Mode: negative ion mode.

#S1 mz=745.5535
78.9588 278 O3P-
83.9081 17
96.9699 32
152.9966 46 C3H6O5P-
168.0432 642 C4H11NO4P-
253.2175 979 C16H29O2-
253.2443 31
254.2203 28
255.2327 130 C16H31O2-
279.2330 172 C18H31O2-
281.2489 799 C18H33O2-
282.2522 33
322.1322 20
391.9429 18
674.8826 21
685.5315 999 C38H74N2O6P-
686.5392 71
Interpretation: [M+HCOO]- of SM 34:2;O2, C39H77N2O6P (rule-based lipid annotation).

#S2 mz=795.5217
152.9961 42 C3H6O5P-
277.2182 64 C18H29O2-
279.2329 908 C18H31O2-
281.2487 572 C18H33O2-
303.2337 464 C20H31O2-
305.2490 999 C20H33O2-
307.2632 54
727.6276 37
795.5216 227 C44H76O10P- precursor
Interpretation: PG 38:5, C44H77O10P, [M-H]-; phosphatidylglycerol (or its isomer BMP) by its class-specific fragments.

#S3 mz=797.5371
56.0766 25
96.9697 180 H2O4P-
152.9957 31
279.2332 996 C18H31O2-
280.2362 739
281.2478 273
282.2527 213
303.2327 134 C20H31O2-
305.2498 310 C20H33O2-
306.2517 244
307.2648 999 C20H35O2-
308.2356 49
308.2684 790
345.9076 33
391.2026 36
426.9312 34
668.4132 31
Interpretation: Fragments are those of a phosphatidylglycerol (or its isomer BMP). Mass fits PG 18:2_20:2, C44H79O10P, as [M-H]-.

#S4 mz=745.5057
152.9961 34
227.2016 28
253.2175 999 C16H29O2-
254.2207 33
281.2488 966 C18H33O2-
282.2528 36
307.2650 33
745.5045 174 C40H74O10P- precursor
Interpretation: PG 16:1_18:1, C40H75O10P, [M-H]-; phosphatidylglycerol (or its isomer BMP) by its class-specific fragments. Chain lengths come from the fragments; sn-positions and double-bond positions are open.

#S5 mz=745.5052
78.9587 38
152.9962 85 C3H6O5P-
168.0434 39
171.0064 33
253.2174 460 C16H29O2-
279.2333 11
281.2487 999 C18H33O2-
282.2524 32
450.8275 11
481.2564 13
685.5308 64
745.5065 237 C40H74O10P- precursor
Interpretation: Fragments are those of a phosphatidylglycerol (or its isomer BMP). Mass fits PG 16:1_18:1, C40H75O10P, as [M-H]-.

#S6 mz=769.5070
80.0504 51
90.0136 46
96.9694 105 H2O4P-
152.9962 62 C3H6O5P-
194.9479 80
251.2017 435 C16H27O2-
253.2180 554 C16H29O2-
277.2185 404 C18H29O2-
279.2333 999 C18H31O2-
281.2489 754 C18H33O2-
305.2495 505 C20H33O2-
307.2643 364 C20H35O2-
460.1441 57
470.6594 56
635.0567 59
672.4287 53
769.5064 271 C42H74O10P- precursor
Interpretation: Fragments are those of a phosphatidylglycerol (or its isomer BMP). Mass fits PG 36:4, C42H75O10P, as [M-H]-.

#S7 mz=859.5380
67.9686 28
78.9588 183 O3P-
96.9696 43 H2O4P-
141.8866 42
144.1414 36
152.9966 261 C3H6O5P-
173.8918 36
175.1541 45
223.0016 155 C6H8O7P-
230.8332 42
231.2044 42
241.0118 506 C6H10O8P-
279.2329 793 C18H31O2-
281.2484 852 C18H33O2-
304.2743 38
307.2637 144 C20H35O2-
362.8955 46
417.2409 79 C21H38O6P-
467.1712 41 C26H27O8-
553.1317 40
579.2904 147
859.5380 999 C45H80O13P- precursor
Interpretation: phosphatidylinositol; PI 18:1_18:2; C45H81O13P; [M-H]-.

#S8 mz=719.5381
67.9265 87
78.9583 141 O3P-
85.8628 93
91.0023 96
152.9975 79
168.0434 684 C4H11NO4P-
253.2155 183
255.2329 196 C16H31O2-
659.5158 999 C36H72N2O6P-
Interpretation: Level 3: SM 32:1;O2 | C37H75N2O6P | [M+HCOO]-.

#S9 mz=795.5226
78.0920 54
94.1037 69
96.9695 81 H2O4P-
251.0319 65 C8H12O7P-
253.2175 74 C16H29O2-
279.2334 999 C18H31O2-
281.2505 82
303.2315 81
305.2490 959 C20H33O2-
397.1459 65
795.5203 93 C44H76O10P- precursor
Interpretation: C44H76O10P-; most likely C44H77O10P as [M-H]-. No structure assigned. Class: Glycerophospholipids. Estimated probability 0.98.

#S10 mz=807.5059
78.9586 136 O3P-
79.0039 84 CH3O4-
81.9166 102
87.0182 114
96.9696 218 H2O4P-
152.9967 126 C3H6O5P-
204.7580 96
227.2015 770 C14H27O2-
241.0121 408 C6H10O8P-
281.2484 999 C18H33O2-
560.4567 142
579.5486 123
585.2162 120
807.5086 978 C41H76O13P- precursor
Interpretation: phosphatidylinositol; PI 14:0_18:1; C41H77O13P; [M-H]-.

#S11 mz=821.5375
98.0227 41
135.1290 43
194.8153 45
205.8885 49
210.2003 43
281.2490 90 C18H33O2-
303.2344 162
305.2492 999 C20H33O2-
307.2652 223 C20H35O2-
402.4858 47
535.8887 48
821.5428 94 C46H78O10P- precursor
Interpretation: C46H78O10P-; most likely C46H79O10P as [M-H]-. No structure assigned. Estimated probability 0.98.

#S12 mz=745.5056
67.8888 25
75.0502 23
78.9587 254 O3P-
83.9261 24
108.9763 24
152.9959 47 C3H6O5P-
168.0434 588 C8H8O4-•
194.9462 32
253.2175 901 C16H29O2-
255.2331 128 C16H31O2-
279.2336 227 C18H31O2-
281.2487 961 C18H33O2-
469.4168 31
647.5048 27
685.5308 999
686.5370 61
742.1335 33
745.4997 232 C40H74O10P- precursor
Interpretation: [M-H]- of PG 16:1_18:1, C40H75O10P (rule-based lipid annotation).

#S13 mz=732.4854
78.9588 227 O3P-
96.9695 47 H2O4P-
98.0224 30
100.0011 32
127.8534 27
152.9959 451 C3H6O5P-
227.2022 179 C14H27O2-
253.2176 265 C16H29O2-
255.2331 999 C16H31O2-
281.2489 60 C18H33O2-
292.2365 32
350.1339 31
391.2279 296 C26H31O3-
409.2373 126 C19H38O7P-
466.0833 31
645.4492 315 C35H66O8P-
Interpretation: [M-H]- of PS 16:0_16:1, C38H72NO10P (rule-based lipid annotation). Double-bond positions are not determined.

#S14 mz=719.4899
87.9384 57
92.0158 51
152.9971 66
161.9767 51
171.0059 61 C3H8O6P-
227.2024 60 C14H27O2-
253.2176 823 C16H29O2-
255.2334 999 C16H31O2-
281.2484 130 C18H33O2-
719.4899 336 C38H72O10P- precursor
Interpretation: [M-H]- of PG 16:0_16:1, C38H73O10P (rule-based lipid annotation).

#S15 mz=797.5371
96.9695 17
152.9964 70 C3H6O5P-
253.2182 37
255.2318 10
279.2332 502 C18H31O2-
281.2489 999 C18H33O2-
282.2532 12
305.2491 903 C20H33O2-
306.2522 12
307.2645 425 C20H35O2-
333.2810 12
797.5358 213 C44H78O10P- precursor
Interpretation: PG 38:4, C44H79O10P, [M-H]-; phosphatidylglycerol (or its isomer BMP) by its class-specific fragments.

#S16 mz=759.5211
68.9187 52
126.1151 59
135.9038 60
202.0384 70
253.2172 135 C16H29O2-
267.2331 889 C17H31O2-
269.2494 92 C17H33O2-
281.2488 999 C18H33O2-
356.3929 59
759.5229 105 C41H76O10P- precursor
Interpretation: C41H76O10P-; most likely C41H77O10P as [M-H]-. No structure assigned. Class: Glycerophospholipids. Estimated probability 0.95.

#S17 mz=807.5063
78.9587 85 O3P-
147.1026 91 C7H15O3-
152.0874 78
152.9955 148 C3H6O5P-
225.1871 148 C14H25O2-
239.2887 80
241.0126 475 C6H10O8P-
253.2182 697 C16H29O2-
255.2326 661 C16H31O2-
283.2642 118 C18H35O2-
431.8331 89
470.7556 90
807.5067 999 C41H76O13P- precursor
Interpretation: Fragments are those of a phosphatidylinositol. Mass fits PI 16:0_16:1, C41H77O13P, as [M-H]-. Chain lengths come from the fragments; sn-positions and double-bond positions are open.

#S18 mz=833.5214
75.0767 34
78.9590 82 O3P-
119.8441 35
152.9960 218 C3H6O5P-
218.8390 40
223.0015 96 C6H8O7P-
241.0125 667 C6H10O8P-
253.2180 723 C16H29O2-
281.2491 999 C18H33O2-
343.3228 36
417.2409 196 C21H38O6P-
507.0820 39
579.2938 88 C27H48O11P-
833.5236 823 C43H78O13P- precursor
Interpretation: phosphatidylinositol; PI 16:1_18:1; C43H79O13P; [M-H]-.

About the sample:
Organism or sample type: Homo sapiens
Instrument: Thermo Q Exactive Orbitrap
Material: LNCaP AI cells
Strain: LNCaP AI
Method: negative polarity, reversed-phase C18
Extract: butanol-methanol (1:1)
Sample: chromatography: Reversed phase; Acquity CSH C18 (100 x 2.1mm, 1.7um)
Title: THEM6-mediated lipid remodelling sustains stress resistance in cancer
